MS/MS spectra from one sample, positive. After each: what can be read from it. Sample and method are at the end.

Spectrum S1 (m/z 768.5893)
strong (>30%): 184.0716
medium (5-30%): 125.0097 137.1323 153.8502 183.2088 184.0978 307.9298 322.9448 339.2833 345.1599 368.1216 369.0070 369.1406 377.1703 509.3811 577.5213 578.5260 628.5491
ether phosphatidylcholine; PC O-36:4; C44H82NO7P; [M+H]+. tR 6.7 min.
Annotated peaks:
- m/z 578.5260 C33H73NO4P+
- m/z 577.5213 C37H69O4+
- m/z 377.1703 C17H30O7P+
- m/z 345.1599 C20H26O3P+
- m/z 184.0978 C9H14NO3+
- m/z 137.1323 C10H17+

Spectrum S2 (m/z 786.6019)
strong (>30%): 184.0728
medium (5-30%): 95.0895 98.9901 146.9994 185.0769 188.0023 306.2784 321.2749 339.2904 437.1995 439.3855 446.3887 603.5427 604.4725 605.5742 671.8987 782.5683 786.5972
Lipid: PC 36:2 (C44H84NO8P, [M+H]+). tR 6.5 min.
Annotated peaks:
- m/z 786.5972 C44H85NO8P+ (precursor)
- m/z 604.4725 C33H67NO6P+
- m/z 339.2904 C21H39O3+
- m/z 306.2784 C20H36NO+

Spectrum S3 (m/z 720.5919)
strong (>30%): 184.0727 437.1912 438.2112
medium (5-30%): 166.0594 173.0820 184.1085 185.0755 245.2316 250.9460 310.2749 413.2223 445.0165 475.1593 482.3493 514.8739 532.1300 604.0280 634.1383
ether phosphatidylcholine; PC O-32:0; C40H82NO7P; [M+H]+. tR 6.3 min.
Annotated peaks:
- m/z 310.2749 C19H36NO2+
- m/z 184.1085 C6H19NO3P+

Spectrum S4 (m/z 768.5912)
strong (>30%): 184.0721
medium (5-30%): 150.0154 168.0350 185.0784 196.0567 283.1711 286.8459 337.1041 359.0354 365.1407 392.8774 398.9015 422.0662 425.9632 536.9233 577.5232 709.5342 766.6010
Lipid: PC O-36:4 (C44H82NO7P, [M+H]+). Only the total of carbons and double bonds is known. tR 7.3 min.
Annotated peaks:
- m/z 283.1711 C19H23O2+

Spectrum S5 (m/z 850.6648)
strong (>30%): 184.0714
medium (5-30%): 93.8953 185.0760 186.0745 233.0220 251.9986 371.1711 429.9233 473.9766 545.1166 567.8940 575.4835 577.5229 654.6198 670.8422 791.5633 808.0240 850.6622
ether phosphatidylcholine; PC O-42:5; C50H92NO7P; [M+H]+. tR 7.6 min.
Annotated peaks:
- m/z 850.6622 C50H93NO7P+ (precursor)
- m/z 654.6198 C44H80NO2+

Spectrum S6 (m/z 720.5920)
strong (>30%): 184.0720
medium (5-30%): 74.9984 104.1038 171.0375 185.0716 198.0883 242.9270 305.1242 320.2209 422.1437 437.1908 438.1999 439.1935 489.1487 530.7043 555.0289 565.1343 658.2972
[M+H]+ of PC O-32:0, C40H82NO7P (rule-based lipid annotation). tR 6.6 min.
Annotated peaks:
- m/z 320.2209 C19H30NO3+
- m/z 198.0883 C6H17NO4P+

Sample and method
Sample origin: Homo sapiens
Acquired on: maXis
Study design: Cross-sectional and some longitudinal sputum samples from adult patients were profiled by untargeted LC-MS/MS to relate sputum metabolome to disease severity and microbiome. Samples were extracted with ethyl acetate/methanol and with ethanol.
This injection: method: C18 reversed-phase, positive ESI, maXis qTOF; material: mouth rinse
Title: Cross Sectional CF Sputum Samples
Repository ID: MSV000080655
